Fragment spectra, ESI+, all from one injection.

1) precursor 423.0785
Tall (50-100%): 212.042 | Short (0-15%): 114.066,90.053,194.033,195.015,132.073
Ion formula C8H21N6O10P2+; adduct and structure open. (p = 1.00). Retention 456 s.
Peak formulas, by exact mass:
  m/z 114.066 C4H8N3O+

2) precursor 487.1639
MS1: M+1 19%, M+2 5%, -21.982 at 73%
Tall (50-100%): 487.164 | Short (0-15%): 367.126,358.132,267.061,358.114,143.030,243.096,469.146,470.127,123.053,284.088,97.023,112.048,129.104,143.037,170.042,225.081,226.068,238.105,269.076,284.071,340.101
C17H28N4NaO11+; most likely C17H28N4O11 as [M+Na]+. No structure assigned. Another ion of the same compound would help confirm this. (p = 0.91). Retention 462 s.
Peak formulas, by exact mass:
  m/z 487.164 precursor
  m/z 358.132 C12H24NO11+
  m/z 358.114 C15H20NO9+
  m/z 225.081 C5H13N4O6+
  m/z 123.053 C4H8N2NaO+

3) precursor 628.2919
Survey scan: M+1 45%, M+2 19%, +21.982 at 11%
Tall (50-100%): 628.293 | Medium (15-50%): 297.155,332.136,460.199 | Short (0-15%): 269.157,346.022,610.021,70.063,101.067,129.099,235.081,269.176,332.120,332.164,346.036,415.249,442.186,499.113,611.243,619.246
Unknown. Retention 466 s.

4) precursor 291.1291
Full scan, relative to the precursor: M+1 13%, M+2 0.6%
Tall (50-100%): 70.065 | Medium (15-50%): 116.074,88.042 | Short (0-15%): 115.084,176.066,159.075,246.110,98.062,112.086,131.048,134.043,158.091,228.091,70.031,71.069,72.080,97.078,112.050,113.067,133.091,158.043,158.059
Argininosuccinic acid, N=C(NCCCC(N)C(=O)O)NC(CC(=O)O)C(=O)O; C10H18N4O6, [M+H]+. No standard was run. Class: Carboxylic acids and derivatives. (p = 0.96). Retention 473 s.
Ranked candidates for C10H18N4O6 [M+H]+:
  Argininosuccinic acid, N=C(NCCCC(N)C(=O)O)NC(CC(=O)O)C(=O)O 96%
  other 4%
Peak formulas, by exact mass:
  m/z 246.110 C9H16N3O5+ (CH3NO lost)
  m/z 176.066 C5H10N3O4+ from *NC(=N)NC(CC(=O)O)C(=O)O
  m/z 159.075 C6H11N2O3+
  m/z 158.091 C6H12N3O2+ from *C(=N)NCCCC(N)C(=O)O
  m/z 112.086 C5H10N3+
  m/z 112.050 C4H6N3O+
  m/z 72.080 C4H10N+
  m/z 70.065 C4H8N+

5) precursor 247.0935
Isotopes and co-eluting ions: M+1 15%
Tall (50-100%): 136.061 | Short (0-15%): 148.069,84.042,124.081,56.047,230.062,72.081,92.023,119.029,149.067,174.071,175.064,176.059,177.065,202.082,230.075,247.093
Ion formula C10H11N6O2+; adduct and structure open. (p = 0.95). Retention 476 s.
Ranked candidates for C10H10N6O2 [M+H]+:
  Nc1ncnc2c1ncn2C1CCC(=O)NC1=O (in silico) 9%
  O=C1CCC(C(=O)Nc2ncnc3nc[nH]c23)N1 (in silico) 6%
  other 85%
Peak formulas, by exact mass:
  m/z 247.093 precursor
  m/z 136.061 C5H6N5+

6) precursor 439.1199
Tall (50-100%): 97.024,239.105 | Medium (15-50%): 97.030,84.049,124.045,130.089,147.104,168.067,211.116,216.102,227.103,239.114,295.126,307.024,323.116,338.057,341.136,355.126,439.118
No confident match or formula. Retention 476 s.

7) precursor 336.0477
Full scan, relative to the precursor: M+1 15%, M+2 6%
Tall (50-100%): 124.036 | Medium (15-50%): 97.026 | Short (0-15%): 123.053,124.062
Ion formula C11H15NO9P+; adduct and structure open. Class: Pyrimidine nucleotides. (p = 0.98). Retention 480 s.

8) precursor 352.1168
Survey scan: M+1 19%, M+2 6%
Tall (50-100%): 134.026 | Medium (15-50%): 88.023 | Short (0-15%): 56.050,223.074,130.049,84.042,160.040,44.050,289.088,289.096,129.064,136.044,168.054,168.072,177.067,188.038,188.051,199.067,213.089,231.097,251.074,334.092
C12H22N3O7S+; most likely C12H21N3O7S as [M+H]+. No structure assigned. (p = 0.97). Retention 481 s.
Ranked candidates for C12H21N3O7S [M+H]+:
  NC(CCC(=O)NC(CCSCC(N)C(=O)O)C(=O)O)C(=O)O (in silico) 9%
  NC(CCSCC(NC(=O)CCC(N)C(=O)O)C(=O)O)C(=O)O (in silico) 5%
  other 86%
Peak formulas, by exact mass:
  m/z 223.074 C7H15N2O4S+
  m/z 160.040 C9H6NO2+
  m/z 134.026 C4H8NO2S+
  m/z 130.049 C5H8NO3+
  m/z 56.050 C3H6N+

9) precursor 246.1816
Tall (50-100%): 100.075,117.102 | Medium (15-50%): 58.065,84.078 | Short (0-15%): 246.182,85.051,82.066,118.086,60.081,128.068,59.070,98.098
Ion formula C11H24N3O3+; adduct and structure open. Class: Carboxylic acids and derivatives. (p = 1.00). Retention 482 s.
Ranked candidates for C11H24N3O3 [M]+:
  C[N+](C)(C)CC(=O)NCCCCC(N)C(=O)O 22%
  C[N+](C)(C)CC(=O)NC(CCCCN)C(=O)O (in silico) 12%
  other 66%
Peak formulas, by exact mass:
  m/z 246.182 precursor
  m/z 118.086 C5H12NO2+
  m/z 117.102 C5H13N2O+
  m/z 100.075 C5H10NO+
  m/z 82.066 C5H8N+
  m/z 60.081 C3H10N+
  m/z 58.065 C3H8N+

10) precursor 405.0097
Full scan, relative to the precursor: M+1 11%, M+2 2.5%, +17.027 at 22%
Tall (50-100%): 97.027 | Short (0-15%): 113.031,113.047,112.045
[M+H]+ of C9H14N2O12P2: Uridine 5'-diphosphate, O=c1ccn(C2OC(COP(=O)(O)OP(=O)(O)O)C(O)C2O)c(=O)[nH]1, or an isomer much like it. (p = 0.96). Retention 483 s.
Peak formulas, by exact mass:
  m/z 97.027 C5H5O2+

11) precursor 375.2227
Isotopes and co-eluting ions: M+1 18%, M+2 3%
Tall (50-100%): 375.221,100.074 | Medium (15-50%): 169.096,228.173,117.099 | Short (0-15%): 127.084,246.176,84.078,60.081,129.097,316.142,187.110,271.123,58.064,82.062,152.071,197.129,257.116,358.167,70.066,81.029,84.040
Ion formula C16H31N4O6+; adduct and structure open. Class: Carboxylic acids and derivatives. (p = 0.93). Retention 484 s.
Peak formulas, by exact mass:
  m/z 375.221 precursor
  m/z 197.129 C10H17N2O2+
  m/z 187.110 C13H15O+
  m/z 169.096 C8H13N2O2+
  m/z 152.071 C8H10NO2+
  m/z 60.081 C3H10N+
  m/z 58.064 C3H8N+

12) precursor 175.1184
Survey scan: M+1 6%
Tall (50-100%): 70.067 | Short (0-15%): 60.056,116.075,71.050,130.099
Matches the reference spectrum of Arginine. Formula C6H14N4O2, ion [M+H]+, structure N=C(N)NCCCC(N)C(=O)O. Retention 485 s.
Peak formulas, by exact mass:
  m/z 71.050 C4H7O+

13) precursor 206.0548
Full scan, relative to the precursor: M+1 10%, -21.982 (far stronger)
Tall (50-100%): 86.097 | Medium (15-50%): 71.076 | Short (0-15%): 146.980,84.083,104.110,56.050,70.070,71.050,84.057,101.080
Ion formula C5H14NNaO4P+; adduct and structure open. Another ion of the same compound would help confirm this. (p = 0.98). Retention 496 s.
Peak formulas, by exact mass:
  m/z 86.097 C5H12N+

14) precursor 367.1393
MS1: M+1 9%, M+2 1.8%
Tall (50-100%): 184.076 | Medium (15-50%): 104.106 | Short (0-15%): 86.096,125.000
Ion formula C10H29N2O8P2+; adduct and structure open. Another ion of the same compound would help confirm this. (p = 0.98). Retention 496 s.
Peak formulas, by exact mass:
  m/z 104.106 C5H14NO+
  m/z 86.096 C5H12N+

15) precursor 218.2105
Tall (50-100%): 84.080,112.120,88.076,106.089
Ion formula C12H28NO2+; adduct and structure open. (p = 0.92). Retention 582 s.
Ranked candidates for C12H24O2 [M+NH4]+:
  Dodecanoic acid, CCCCCCCCCCCC(=O)O 30%
  other 70%
Peak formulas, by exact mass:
  m/z 88.076 C4H10NO+
  m/z 84.080 C5H10N+

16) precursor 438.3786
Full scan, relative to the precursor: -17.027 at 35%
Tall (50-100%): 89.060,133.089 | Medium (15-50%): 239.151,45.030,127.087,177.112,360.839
Ion formula C23H52NO6+; adduct and structure open. Class: Organooxygen compounds. (p = 0.96). Retention 583 s.

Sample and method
Source: Homo sapiens
Instrument: ABI Sciex 6600 TripleTOF
This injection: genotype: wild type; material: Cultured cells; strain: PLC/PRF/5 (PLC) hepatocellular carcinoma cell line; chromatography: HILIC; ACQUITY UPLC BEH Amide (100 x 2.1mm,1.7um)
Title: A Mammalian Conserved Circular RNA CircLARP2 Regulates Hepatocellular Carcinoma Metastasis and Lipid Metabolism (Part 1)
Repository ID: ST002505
